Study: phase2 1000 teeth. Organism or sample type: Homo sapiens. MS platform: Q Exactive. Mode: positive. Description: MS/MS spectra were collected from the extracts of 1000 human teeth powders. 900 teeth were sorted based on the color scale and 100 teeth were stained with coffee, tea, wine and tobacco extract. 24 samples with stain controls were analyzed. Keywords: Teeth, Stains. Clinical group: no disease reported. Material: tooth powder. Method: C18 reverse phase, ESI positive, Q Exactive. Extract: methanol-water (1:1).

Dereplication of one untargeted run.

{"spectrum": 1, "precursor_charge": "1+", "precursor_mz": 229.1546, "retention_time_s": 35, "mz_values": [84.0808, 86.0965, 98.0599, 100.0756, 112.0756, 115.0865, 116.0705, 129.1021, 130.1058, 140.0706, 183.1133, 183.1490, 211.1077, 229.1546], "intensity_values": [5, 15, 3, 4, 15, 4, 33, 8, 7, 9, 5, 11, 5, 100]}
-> Likely formula C11H20N2O3 ([M+H]+, ion C11H21N2O3+). Class: Carboxylic acids and derivatives.
Structure candidates for C11H20N2O3 [M+H]+, most likely first: Leucylproline, CC(C)CC(N)C(=O)N1CCCC1C(=O)O 5% | Pro-ile, CCC(C)C(NC(=O)C1CCCN1)C(=O)O 4% | H-Ile-Pro-OH, CCC(C)C(N)C(=O)N1CCCC1C(=O)O 4% | none of these 87%
Peak assignments: 84.0808 = C5H10N+ | 86.0965 = C5H12N+ | 98.0599 = C5H8NO+ | 100.0756 = C5H10NO+ | 112.0756 = C6H10NO+ | 115.0865 = C5H11N2O+ | 116.0705 = C5H10NO2+ | 129.1021 = C6H13N2O+ | 140.0706 = C7H10NO2+ (loss of C4H11NO) | 183.1133 = C9H15N2O2+ (loss of C2H6O) | 183.1490 = C10H19N2O+ (loss of CH2O2) | 229.1546 = C11H21N2O3+ precursor

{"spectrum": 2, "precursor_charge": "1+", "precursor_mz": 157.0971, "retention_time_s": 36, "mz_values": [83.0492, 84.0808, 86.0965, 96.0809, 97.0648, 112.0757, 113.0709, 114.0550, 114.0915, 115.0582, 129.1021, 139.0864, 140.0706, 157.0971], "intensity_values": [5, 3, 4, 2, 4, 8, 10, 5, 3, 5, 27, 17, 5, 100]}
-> Composition C7H13N2O2+; not identified further.
Peak assignments: 83.0492 = C5H7O+ (loss of C2H6N2O) | 84.0808 = C5H10N+ (loss of C2H3NO2) | 86.0965 = C5H12N+ (loss of C2HNO2) | 96.0809 = C6H10N+ (loss of CH3NO2) | 97.0648 = C6H9O+ (loss of CH4N2O) | 112.0757 = C6H10NO+ (loss of CH3NO) | 113.0709 = C5H9N2O+ (loss of C2H4O) | 114.0550 = C5H8NO2+ (loss of C2H5N) | 114.0915 = C6H12NO+ (loss of HNCO) | 129.1021 = C6H13N2O+ (loss of CO) | 139.0864 = C7H11N2O+ (loss of H2O) | 140.0706 = C7H10NO2+ (loss of NH3) | 157.0971 = C7H13N2O2+ precursor

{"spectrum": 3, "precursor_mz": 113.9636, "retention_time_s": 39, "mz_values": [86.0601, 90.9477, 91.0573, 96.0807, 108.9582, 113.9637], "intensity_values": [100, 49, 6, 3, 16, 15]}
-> Not annotated.

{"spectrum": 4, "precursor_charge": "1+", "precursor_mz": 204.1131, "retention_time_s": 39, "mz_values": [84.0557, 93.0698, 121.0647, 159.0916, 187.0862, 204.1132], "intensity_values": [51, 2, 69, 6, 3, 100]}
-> Likely formula C11H13N3O ([M+H]+, ion C11H14N3O+).
Peak assignments: 84.0557 = C3H6N3+ | 121.0647 = C8H9O+ (loss of C3H5N3) | 159.0916 = C10H11N2+ (loss of CH3NO) | 187.0862 = C11H11N2O+ (loss of NH3) | 204.1132 = C11H14N3O+ precursor

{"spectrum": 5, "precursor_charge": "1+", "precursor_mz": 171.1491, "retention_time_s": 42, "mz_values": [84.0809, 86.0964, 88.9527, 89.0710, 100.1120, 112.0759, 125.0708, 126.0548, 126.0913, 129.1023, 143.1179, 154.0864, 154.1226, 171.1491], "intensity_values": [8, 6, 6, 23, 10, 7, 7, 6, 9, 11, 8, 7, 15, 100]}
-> Likely formula C9H18N2O ([M+H]+, ion C9H19N2O+).
Peak assignments: 84.0809 = C5H10N+ (loss of C4H9NO) | 86.0964 = C5H12N+ (loss of C4H7NO) | 89.0710 = C3H9N2O+ (loss of C6H10) | 100.1120 = C6H14N+ (loss of C3H5NO) | 112.0759 = C6H10NO+ (loss of C3H9N) | 126.0913 = C7H12NO+ (loss of C2H7N) | 129.1023 = C6H13N2O+ (loss of C3H6) | 143.1179 = C7H15N2O+ (loss of C2H4) | 154.1226 = C9H16NO+ (loss of NH3) | 171.1491 = C9H19N2O+ precursor

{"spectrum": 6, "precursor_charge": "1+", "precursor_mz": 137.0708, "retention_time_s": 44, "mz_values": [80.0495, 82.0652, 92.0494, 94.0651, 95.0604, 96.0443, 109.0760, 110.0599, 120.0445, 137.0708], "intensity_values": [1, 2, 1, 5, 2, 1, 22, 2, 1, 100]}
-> Composition C7H9N2O+; not identified further.
Peak assignments: 80.0495 = C5H6N+ (loss of C2H3NO) | 82.0652 = C5H8N+ (loss of C2HNO) | 94.0651 = C6H8N+ (loss of HNCO) | 95.0604 = C5H7N2+ (loss of C2H2O) | 96.0443 = C5H6NO+ (loss of C2H3N) | 109.0760 = C6H9N2+ (loss of CO) | 110.0599 = C6H8NO+ (loss of HCN) | 120.0445 = C7H6NO+ (loss of NH3) | 137.0708 = C7H9N2O+ precursor

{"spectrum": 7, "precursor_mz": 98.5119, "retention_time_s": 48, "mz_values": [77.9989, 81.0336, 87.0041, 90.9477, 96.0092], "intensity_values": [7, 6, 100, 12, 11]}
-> Not annotated.

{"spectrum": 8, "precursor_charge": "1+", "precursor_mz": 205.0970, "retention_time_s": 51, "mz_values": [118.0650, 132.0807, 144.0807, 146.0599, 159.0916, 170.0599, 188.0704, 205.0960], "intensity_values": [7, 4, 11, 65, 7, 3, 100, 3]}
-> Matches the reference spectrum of Tryptophan. Formula C11H12N2O2, ion [M+H]+, structure NC(Cc1c[nH]c2ccccc12)C(=O)O. The spectrum does not separate it from O=C(O)CNCc1c[nH]c2ccccc12. (Organoheterocyclic compounds > Indoles and derivatives).
Peak assignments: 118.0650 = C8H8N+ (loss of C3H5NO2) | 132.0807 = C9H10N+ (loss of C2H3NO2) | 144.0807 = C10H10N+ (loss of CH3NO2) | 146.0599 = C9H8NO+ (loss of C2H5NO) | 159.0916 = C10H11N2+ (loss of CH2O2) | 170.0599 = C11H8NO+ (loss of H2O + NH3) | 188.0704 = C11H10NO2+ (loss of NH3) | 205.0960 = C11H13N2O2+ precursor

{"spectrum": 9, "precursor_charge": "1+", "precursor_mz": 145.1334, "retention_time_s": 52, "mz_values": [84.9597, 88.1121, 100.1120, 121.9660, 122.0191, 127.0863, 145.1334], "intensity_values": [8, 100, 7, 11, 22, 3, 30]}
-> Likely formula C7H16N2O ([M+H]+, ion C7H17N2O+). Class: Carboxylic acids and derivatives.
Structure candidates for C7H16N2O [M+H]+, most likely first: 2-amino-N-(3-methylbutyl)acetamide, CC(C)CCNC(=O)CN (in silico) 4% | 2-amino-N-(2-methylbutyl)acetamide, CCC(C)CNC(=O)CN (in silico) 4% | 2-amino-N-pentylacetamide, CCCCCNC(=O)CN (in silico) 3% | none of these 89%
Peak assignments: 88.1121 = C5H14N+ (loss of C2H3NO) | 100.1120 = C6H14N+ (loss of CH3NO) | 145.1334 = C7H17N2O+ precursor

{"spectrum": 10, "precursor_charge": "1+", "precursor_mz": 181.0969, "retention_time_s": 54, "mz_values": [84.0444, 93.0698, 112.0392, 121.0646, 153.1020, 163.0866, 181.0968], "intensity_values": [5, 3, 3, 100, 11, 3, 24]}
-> Composition C9H13N2O2+; not identified further.
Peak assignments: 84.0444 = C4H6NO+ (loss of C5H7NO) | 121.0646 = C8H9O+ (loss of CH4N2O) | 153.1020 = C8H13N2O+ (loss of CO) | 181.0968 = C9H13N2O2+ precursor

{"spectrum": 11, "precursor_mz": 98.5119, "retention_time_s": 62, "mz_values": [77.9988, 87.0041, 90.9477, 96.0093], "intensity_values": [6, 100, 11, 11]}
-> Unassigned.

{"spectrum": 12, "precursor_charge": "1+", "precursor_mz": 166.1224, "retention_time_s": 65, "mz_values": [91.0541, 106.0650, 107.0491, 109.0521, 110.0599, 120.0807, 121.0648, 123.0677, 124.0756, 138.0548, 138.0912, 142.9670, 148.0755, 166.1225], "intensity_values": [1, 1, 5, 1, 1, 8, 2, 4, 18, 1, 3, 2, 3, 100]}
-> Composition C10H16NO+; not identified further.
Peak assignments: 91.0541 = C7H7+ (loss of C3H9NO) | 107.0491 = C7H7O+ (loss of C3H9N) | 120.0807 = C8H10N+ (loss of C2H6O) | 121.0648 = C8H9O+ (loss of C2H7N) | 123.0677 = C7H9NO+• | 124.0756 = C7H10NO+ (loss of C3H6) | 138.0912 = C8H12NO+ (loss of C2H4) | 166.1225 = C10H16NO+ precursor
